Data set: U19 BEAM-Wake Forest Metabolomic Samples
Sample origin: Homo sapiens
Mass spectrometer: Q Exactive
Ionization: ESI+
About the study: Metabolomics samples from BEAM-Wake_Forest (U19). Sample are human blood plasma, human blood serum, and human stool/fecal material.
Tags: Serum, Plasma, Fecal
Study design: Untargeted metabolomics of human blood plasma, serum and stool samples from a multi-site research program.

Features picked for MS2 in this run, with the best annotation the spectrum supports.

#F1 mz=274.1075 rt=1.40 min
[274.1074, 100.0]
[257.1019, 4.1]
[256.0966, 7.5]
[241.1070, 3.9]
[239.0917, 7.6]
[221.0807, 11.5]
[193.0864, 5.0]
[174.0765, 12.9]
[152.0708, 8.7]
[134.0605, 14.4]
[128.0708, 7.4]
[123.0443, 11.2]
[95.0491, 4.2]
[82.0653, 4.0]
Ion C15H16NO4+, likely [M+H]+ of C15H15NO4; structure open. Estimated probability 0.85.
Fragment ions: m/z 274.1074 C15H16NO4+ precursor | m/z 256.0966 C15H14NO3+ (H2O lost) | m/z 221.0807 C12H13O4+ (C3H3N lost) | m/z 193.0864 C11H13O3+ (C4H3NO lost) | m/z 174.0765 C7H12NO4+ | m/z 152.0708 C8H10NO2+ | m/z 134.0605 C8H8NO+ | m/z 128.0708 C6H10NO2+ | m/z 123.0443 C7H7O2+ | m/z 95.0491 C6H7O+ | m/z 82.0653 C5H8N+
Possible structures for C15H15NO4 [M+H]+ (probability): 0.16 Zelandopam, Oc1ccc(C2CNCc3c2ccc(O)c3O)cc1O | 0.84 not listed

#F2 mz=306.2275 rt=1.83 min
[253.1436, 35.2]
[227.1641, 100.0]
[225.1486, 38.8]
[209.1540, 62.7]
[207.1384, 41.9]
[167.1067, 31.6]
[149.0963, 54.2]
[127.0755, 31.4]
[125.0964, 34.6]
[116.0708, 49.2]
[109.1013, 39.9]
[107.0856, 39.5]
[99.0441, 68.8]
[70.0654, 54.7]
Ion formula C15H32NO5+; adduct and structure open. Estimated probability 0.94.
Fragment ions: m/z 227.1641 C13H23O3+ (C2H9NO2 lost) | m/z 225.1486 C13H21O3+ (C2H11NO2 lost) | m/z 209.1540 C13H21O2+ (C2H11NO3 lost) | m/z 207.1384 C13H19O2+ (C2H13NO3 lost) | m/z 167.1067 C10H15O2+ | m/z 149.0963 C10H13O+ | m/z 127.0755 C7H11O2+ | m/z 125.0964 C8H13O+ | m/z 109.1013 C8H13+ | m/z 107.0856 C8H11+ | m/z 99.0441 C5H7O2+

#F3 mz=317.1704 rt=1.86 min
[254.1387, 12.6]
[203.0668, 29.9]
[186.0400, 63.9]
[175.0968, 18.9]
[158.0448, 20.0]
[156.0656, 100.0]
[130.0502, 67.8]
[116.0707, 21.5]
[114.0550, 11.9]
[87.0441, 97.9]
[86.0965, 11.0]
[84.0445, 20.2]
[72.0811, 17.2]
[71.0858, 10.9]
Ion C14H25N2O6+, likely [M+H]+ of C14H24N2O6; structure open. Class: Carboxylic acids and derivatives. Estimated probability 0.91.
Fragment ions: m/z 254.1387 C13H20NO4+ (CH5NO2 lost) | m/z 203.0668 C7H11N2O5+ | m/z 186.0400 C7H8NO5+ | m/z 175.0968 C8H15O4+ | m/z 158.0448 C6H8NO4+ | m/z 156.0656 C7H10NO3+ | m/z 130.0502 C5H8NO3+ | m/z 116.0707 C5H10NO2+ | m/z 114.0550 C5H8NO2+ | m/z 87.0441 C4H7O2+ | m/z 86.0965 C5H12N+ | m/z 84.0445 C4H6NO+ | m/z 72.0811 C4H10N+ | m/z 71.0858 C5H11+

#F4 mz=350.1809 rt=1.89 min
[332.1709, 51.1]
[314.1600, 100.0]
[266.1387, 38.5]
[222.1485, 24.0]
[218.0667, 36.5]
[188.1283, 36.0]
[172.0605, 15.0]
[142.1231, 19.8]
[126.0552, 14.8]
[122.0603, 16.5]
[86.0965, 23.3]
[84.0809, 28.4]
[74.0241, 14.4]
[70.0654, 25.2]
Ion formula C15H28NO8+; adduct and structure open. Estimated probability 1.00.
Fragment ions: m/z 332.1709 C15H26NO7+ (H2O lost) | m/z 314.1600 C15H24NO6+ (2 H2O lost) | m/z 266.1387 C14H20NO4+ (CH8O4 lost) | m/z 222.1485 C13H20NO2+ | m/z 218.0667 C8H12NO6+ | m/z 188.1283 C9H18NO3+ | m/z 172.0605 C7H10NO4+ | m/z 142.1231 C8H16NO+ | m/z 126.0552 C6H8NO2+ | m/z 122.0603 C7H8NO+ | m/z 86.0965 C5H12N+ | m/z 84.0809 C5H10N+ | m/z 74.0241 C2H4NO2+ | m/z 70.0654 C4H8N+

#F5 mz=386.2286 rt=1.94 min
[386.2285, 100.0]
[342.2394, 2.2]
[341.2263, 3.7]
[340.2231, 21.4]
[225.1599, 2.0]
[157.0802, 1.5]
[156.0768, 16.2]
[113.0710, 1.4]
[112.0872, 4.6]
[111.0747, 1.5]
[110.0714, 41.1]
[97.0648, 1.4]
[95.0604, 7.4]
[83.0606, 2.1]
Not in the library, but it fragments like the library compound (CCCCCC(C)NC(Cc1cnc[nH]1)C(=O)O) offset by +132.0423 = +C5H8O4. (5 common, 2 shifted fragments) So [M+H]+ of C18H31N3O6. The link is tentative.
Fragment ions: m/z 386.2285 C18H32N3O6+ precursor | m/z 342.2394 C17H32N3O4+ (CO2 lost) | m/z 340.2231 C17H30N3O4+ (CH2O2 lost) | m/z 156.0768 C6H10N3O2+ | m/z 112.0872 C5H10N3+ | m/z 110.0714 C5H8N3+ | m/z 95.0604 C5H7N2+ | m/z 83.0606 C4H7N2+

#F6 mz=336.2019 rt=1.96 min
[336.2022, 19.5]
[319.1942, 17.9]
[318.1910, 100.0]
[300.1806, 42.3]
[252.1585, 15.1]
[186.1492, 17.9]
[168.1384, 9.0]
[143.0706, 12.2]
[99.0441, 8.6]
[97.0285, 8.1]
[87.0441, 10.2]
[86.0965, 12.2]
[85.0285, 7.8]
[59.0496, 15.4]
Ion C15H30NO7+, likely [M+H]+ of C15H29NO7; structure open. Estimated probability 0.94.
Fragment ions: m/z 336.2022 C15H30NO7+ precursor | m/z 318.1910 C15H28NO6+ (H2O lost) | m/z 300.1806 C15H26NO5+ (2 H2O lost) | m/z 186.1492 C10H20NO2+ | m/z 168.1384 C10H18NO+ | m/z 143.0706 C7H11O3+ | m/z 99.0441 C5H7O2+ | m/z 97.0285 C5H5O2+ | m/z 87.0441 C4H7O2+ | m/z 86.0965 C5H12N+ | m/z 85.0285 C4H5O2+ | m/z 59.0496 C3H7O+

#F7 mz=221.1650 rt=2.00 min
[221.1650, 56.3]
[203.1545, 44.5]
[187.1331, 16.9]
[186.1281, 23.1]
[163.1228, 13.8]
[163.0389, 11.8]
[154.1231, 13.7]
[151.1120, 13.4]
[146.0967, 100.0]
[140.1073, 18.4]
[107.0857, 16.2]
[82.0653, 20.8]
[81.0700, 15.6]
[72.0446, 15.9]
Ion C13H21N2O+, likely [M+H]+ of C13H20N2O; structure open. Estimated probability 0.83.
Fragment ions: m/z 221.1650 C13H21N2O+ precursor | m/z 203.1545 C13H19N2+ (H2O lost) | m/z 186.1281 C13H16N+ (H2O + NH3 lost) | m/z 163.1228 C10H15N2+ (C3H6O lost) | m/z 154.1231 C9H16NO+ (C4H5N lost) | m/z 151.1120 C10H15O+ (C3H6N2 lost) | m/z 146.0967 C10H12N+ (C3H9NO lost) | m/z 140.1073 C8H14NO+ (C5H7N lost) | m/z 107.0857 C8H11+ | m/z 82.0653 C5H8N+ | m/z 81.0700 C6H9+ | m/z 72.0446 C3H6NO+

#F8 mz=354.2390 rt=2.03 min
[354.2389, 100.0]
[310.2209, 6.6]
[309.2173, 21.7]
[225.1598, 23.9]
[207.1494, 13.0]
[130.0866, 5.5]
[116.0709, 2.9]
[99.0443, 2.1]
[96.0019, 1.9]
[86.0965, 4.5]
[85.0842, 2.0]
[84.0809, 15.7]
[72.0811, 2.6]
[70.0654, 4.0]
Ion formula C18H32N3O4+; adduct and structure open. Estimated probability 0.98.
Fragment ions: m/z 354.2389 C18H32N3O4+ precursor | m/z 309.2173 C17H29N2O3+ (CH3NO lost) | m/z 225.1598 C12H21N2O2+ | m/z 207.1494 C12H19N2O+ | m/z 130.0866 C6H12NO2+ | m/z 116.0709 C5H10NO2+ | m/z 99.0443 C5H7O2+ | m/z 86.0965 C5H12N+ | m/z 84.0809 C5H10N+ | m/z 72.0811 C4H10N+ | m/z 70.0654 C4H8N+

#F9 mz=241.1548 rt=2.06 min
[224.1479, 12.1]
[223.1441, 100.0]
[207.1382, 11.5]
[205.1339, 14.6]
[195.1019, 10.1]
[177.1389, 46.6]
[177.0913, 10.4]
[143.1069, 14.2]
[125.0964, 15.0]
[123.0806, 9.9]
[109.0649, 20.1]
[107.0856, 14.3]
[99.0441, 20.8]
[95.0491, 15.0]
Ion C12H21N2O3+, likely [M+H]+ of C12H20N2O3; structure open. Estimated probability 0.84.
Fragment ions: m/z 223.1441 C12H19N2O2+ (H2O lost) | m/z 205.1339 C12H17N2O+ (2 H2O lost) | m/z 195.1019 C11H15O3+ (CH6N2 lost) | m/z 177.1389 C11H17N2+ (CH2O2 + H2O lost) | m/z 177.0913 C11H13O2+ (CH8N2O lost) | m/z 143.1069 C8H15O2+ (C4H6N2O lost) | m/z 125.0964 C8H13O+ | m/z 123.0806 C8H11O+ | m/z 109.0649 C7H9O+ | m/z 107.0856 C8H11+ | m/z 99.0441 C5H7O2+ | m/z 95.0491 C6H7O+

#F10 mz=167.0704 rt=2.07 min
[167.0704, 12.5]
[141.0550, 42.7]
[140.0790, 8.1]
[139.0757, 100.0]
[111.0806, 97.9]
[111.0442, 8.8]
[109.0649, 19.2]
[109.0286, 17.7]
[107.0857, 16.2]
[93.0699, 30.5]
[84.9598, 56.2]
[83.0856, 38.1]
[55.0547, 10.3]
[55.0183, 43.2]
Ion formula C9H11O3+; adduct and structure open. Estimated probability 1.00.
Fragment ions: m/z 167.0704 C9H11O3+ precursor | m/z 141.0550 C7H9O3+ (C2H2 lost) | m/z 139.0757 C8H11O2+ (CO lost) | m/z 111.0806 C7H11O+ (C2O2 lost) | m/z 111.0442 C6H7O2+ (C3H4O lost) | m/z 109.0649 C7H9O+ (C2H2O2 lost) | m/z 109.0286 C6H5O2+ (C3H6O lost) | m/z 93.0699 C7H9+ (C2H2O3 lost) | m/z 83.0856 C6H11+ (C3O3 lost) | m/z 55.0547 C4H7+ | m/z 55.0183 C3H3O+

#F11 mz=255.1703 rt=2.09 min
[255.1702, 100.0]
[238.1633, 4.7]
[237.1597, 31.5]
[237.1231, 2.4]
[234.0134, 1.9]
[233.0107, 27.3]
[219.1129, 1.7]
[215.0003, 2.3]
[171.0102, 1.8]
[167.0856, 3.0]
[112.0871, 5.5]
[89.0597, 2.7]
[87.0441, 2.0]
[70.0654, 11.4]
Ion formula C13H23N2O3+; adduct and structure open. Estimated probability 0.97.
Fragment ions: m/z 255.1702 C13H23N2O3+ precursor | m/z 237.1597 C13H21N2O2+ (H2O lost) | m/z 87.0441 C4H7O2+ | m/z 70.0654 C4H8N+

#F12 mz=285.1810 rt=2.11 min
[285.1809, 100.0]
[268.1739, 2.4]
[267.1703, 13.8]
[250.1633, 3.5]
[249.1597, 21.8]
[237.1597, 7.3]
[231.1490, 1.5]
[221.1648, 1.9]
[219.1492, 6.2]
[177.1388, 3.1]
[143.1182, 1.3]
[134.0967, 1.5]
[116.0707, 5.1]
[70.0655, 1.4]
Ion C14H25N2O4+, likely [M+H]+ of C14H24N2O4; structure open. Estimated probability 0.91.
Fragment ions: m/z 285.1809 C14H25N2O4+ precursor | m/z 267.1703 C14H23N2O3+ (H2O lost) | m/z 249.1597 C14H21N2O2+ (2 H2O lost) | m/z 237.1597 C13H21N2O2+ (CH4O2 lost) | m/z 231.1490 C14H19N2O+ (3 H2O lost) | m/z 221.1648 C13H21N2O+ (CH2O2 + H2O lost) | m/z 219.1492 C13H19N2O+ (CH6O3 lost) | m/z 177.1388 C11H17N2+ | m/z 143.1182 C7H15N2O+ | m/z 134.0967 C9H12N+ | m/z 116.0707 C5H10NO2+ | m/z 70.0655 C4H8N+
Possible structures for C14H24N2O4 [M+H]+ (probability): 0.16 CC(C)(C)CCc1cn2c(n1)C(O)C(O)C(O)C2CO | 0.03 CCCCCCc1cnc(C(O)C(O)C(O)CO)cn1 (in silico) | 0.81 not listed
